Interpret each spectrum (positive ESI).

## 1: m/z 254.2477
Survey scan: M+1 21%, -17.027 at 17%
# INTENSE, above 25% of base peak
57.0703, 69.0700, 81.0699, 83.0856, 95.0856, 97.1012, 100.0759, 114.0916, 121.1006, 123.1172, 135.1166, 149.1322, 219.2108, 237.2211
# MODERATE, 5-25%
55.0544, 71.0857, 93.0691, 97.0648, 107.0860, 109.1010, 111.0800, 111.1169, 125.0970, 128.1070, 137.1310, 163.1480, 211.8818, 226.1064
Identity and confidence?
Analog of FA 22:1 amide; mass difference -84.0939, -C6H12. (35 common, 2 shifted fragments) Ion C16H32NO+, neutral C16H31NO. Reads as C6H12 fewer (shorter chain). Retention time: 17.1 min. Energy setting: 32.
Assigned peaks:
m/z 237.2211 C16H29O+ (loss of NH3)
m/z 219.2108 C16H27+ (loss of H2O + NH3)
m/z 135.1166 C10H15+
m/z 128.1070 C7H14NO+
m/z 125.0970 C8H13O+
m/z 123.1172 C9H15+
m/z 121.1006 C9H13+
m/z 114.0916 C6H12NO+
m/z 111.1169 C8H15+
m/z 111.0800 C7H11O+
m/z 109.1010 C8H13+
m/z 107.0860 C8H11+
m/z 100.0759 C5H10NO+
m/z 97.1012 C7H13+
m/z 97.0648 C6H9O+
m/z 95.0856 C7H11+
m/z 93.0691 C7H9+
m/z 83.0856 C6H11+
m/z 81.0699 C6H9+
m/z 71.0857 C5H11+
m/z 69.0700 C5H9+
m/z 57.0703 C4H9+
m/z 55.0544 C4H7+

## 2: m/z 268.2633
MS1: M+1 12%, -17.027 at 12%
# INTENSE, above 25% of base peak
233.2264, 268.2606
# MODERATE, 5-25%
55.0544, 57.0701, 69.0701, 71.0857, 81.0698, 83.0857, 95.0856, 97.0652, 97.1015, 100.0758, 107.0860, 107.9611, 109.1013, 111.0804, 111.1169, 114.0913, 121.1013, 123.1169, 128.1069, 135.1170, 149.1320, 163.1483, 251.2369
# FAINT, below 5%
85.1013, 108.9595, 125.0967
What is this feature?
Level 3: related to FA 18:1 amide, with -CH2 (-14.0157 Da). 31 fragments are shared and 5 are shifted. That gives C17H33NO ([M+H]+). Probably one CH2 fewer (demethylated form or lower homolog); the site is not known. Retention time: 17.1 min. Energy setting: 32.
Assigned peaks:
m/z 268.2606 C17H34NO+ precursor
m/z 251.2369 C17H31O+ (loss of NH3)
m/z 233.2264 C17H29+ (loss of H2O + NH3)
m/z 135.1170 C10H15+
m/z 128.1069 C7H14NO+
m/z 125.0967 C8H13O+
m/z 123.1169 C9H15+
m/z 121.1013 C9H13+
m/z 114.0913 C6H12NO+
m/z 111.1169 C8H15+
m/z 111.0804 C7H11O+
m/z 109.1013 C8H13+
m/z 107.0860 C8H11+
m/z 100.0758 C5H10NO+
m/z 97.1015 C7H13+
m/z 97.0652 C6H9O+
m/z 95.0856 C7H11+
m/z 85.1013 C6H13+
m/z 83.0857 C6H11+
m/z 81.0698 C6H9+
m/z 71.0857 C5H11+
m/z 69.0701 C5H9+
m/z 57.0701 C4H9+
m/z 55.0544 C4H7+

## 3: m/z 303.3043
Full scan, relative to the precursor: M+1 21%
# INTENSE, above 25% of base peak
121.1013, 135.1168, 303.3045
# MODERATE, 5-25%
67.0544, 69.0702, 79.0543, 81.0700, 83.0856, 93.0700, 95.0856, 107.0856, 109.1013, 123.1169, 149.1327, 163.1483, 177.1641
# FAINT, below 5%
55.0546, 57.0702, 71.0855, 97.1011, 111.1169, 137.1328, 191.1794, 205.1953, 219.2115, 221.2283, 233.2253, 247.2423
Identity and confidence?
Ion formula C22H39+; adduct and structure open. May be an in-source fragment. (p = 1.00). Retention time: 17.1 min. Energy setting: 32.
Assigned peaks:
m/z 303.3045 C22H39+ precursor
m/z 247.2423 C18H31+ (loss of C4H8)
m/z 219.2115 C16H27+ (loss of C6H12)
m/z 205.1953 C15H25+ (loss of C7H14)
m/z 191.1794 C14H23+
m/z 177.1641 C13H21+
m/z 163.1483 C12H19+
m/z 149.1327 C11H17+
m/z 137.1328 C10H17+
m/z 135.1168 C10H15+
m/z 123.1169 C9H15+
m/z 121.1013 C9H13+
m/z 111.1169 C8H15+
m/z 109.1013 C8H13+
m/z 107.0856 C8H11+
m/z 97.1011 C7H13+
m/z 95.0856 C7H11+
m/z 93.0700 C7H9+
m/z 83.0856 C6H11+
m/z 81.0700 C6H9+
m/z 79.0543 C6H7+
m/z 71.0855 C5H11+
m/z 69.0702 C5H9+
m/z 67.0544 C5H7+
m/z 57.0702 C4H9+
m/z 55.0546 C4H7+

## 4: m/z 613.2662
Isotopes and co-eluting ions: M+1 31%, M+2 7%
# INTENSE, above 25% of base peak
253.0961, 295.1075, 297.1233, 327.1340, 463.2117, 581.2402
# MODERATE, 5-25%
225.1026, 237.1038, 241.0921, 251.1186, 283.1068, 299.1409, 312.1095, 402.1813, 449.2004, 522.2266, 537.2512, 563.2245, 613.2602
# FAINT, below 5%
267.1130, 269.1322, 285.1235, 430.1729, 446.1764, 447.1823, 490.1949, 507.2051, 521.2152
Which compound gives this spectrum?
Ion C34H37N4O7+, likely [M+H]+ of C34H36N4O7; structure open. Class: Tetrapyrroles and derivatives. (p = 0.92). Retention time: 17.1 min. Energy setting: 32.
Assigned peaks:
m/z 613.2602 C34H37N4O7+ precursor
m/z 581.2402 C33H33N4O6+ (loss of CH4O)
m/z 537.2512 C32H33N4O4+ (loss of C2H4O3)
m/z 449.2004 C33H25N2+
m/z 446.1764 C30H24NO3+
m/z 402.1813 C24H24N3O3+
m/z 327.1340 C18H19N2O4+
m/z 297.1233 C17H17N2O3+
m/z 295.1075 C17H15N2O3+
m/z 285.1235 C16H17N2O3+
m/z 269.1322 C21H17+
m/z 267.1130 C16H15N2O2+
m/z 251.1186 C16H15N2O+
m/z 225.1026 C14H13N2O+

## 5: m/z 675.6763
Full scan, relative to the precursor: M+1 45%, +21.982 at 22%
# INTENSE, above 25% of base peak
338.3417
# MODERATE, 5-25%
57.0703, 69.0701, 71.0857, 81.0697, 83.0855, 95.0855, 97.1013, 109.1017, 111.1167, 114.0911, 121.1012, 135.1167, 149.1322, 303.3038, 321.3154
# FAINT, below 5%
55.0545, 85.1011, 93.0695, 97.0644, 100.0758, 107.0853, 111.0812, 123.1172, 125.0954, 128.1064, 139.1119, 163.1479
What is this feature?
Ion formula C44H87N2O2+; adduct and structure open. Class: Fatty Acyls. (p = 0.99). Retention time: 17.1 min. Energy setting: 32.
Assigned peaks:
m/z 338.3417 C22H44NO+
m/z 321.3154 C22H41O+
m/z 303.3038 C22H39+
m/z 149.1322 C11H17+
m/z 135.1167 C10H15+
m/z 128.1064 C7H14NO+
m/z 123.1172 C9H15+
m/z 121.1012 C9H13+
m/z 114.0911 C6H12NO+
m/z 111.1167 C8H15+
m/z 111.0812 C7H11O+
m/z 109.1017 C8H13+
m/z 107.0853 C8H11+
m/z 97.1013 C7H13+
m/z 95.0855 C7H11+
m/z 83.0855 C6H11+
m/z 81.0697 C6H9+
m/z 71.0857 C5H11+
m/z 69.0701 C5H9+
m/z 57.0703 C4H9+
m/z 55.0545 C4H7+

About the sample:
Sample origin: Homo sapiens
Acquired on: Thermo Q Exactive HF-X Orbitrap
Sample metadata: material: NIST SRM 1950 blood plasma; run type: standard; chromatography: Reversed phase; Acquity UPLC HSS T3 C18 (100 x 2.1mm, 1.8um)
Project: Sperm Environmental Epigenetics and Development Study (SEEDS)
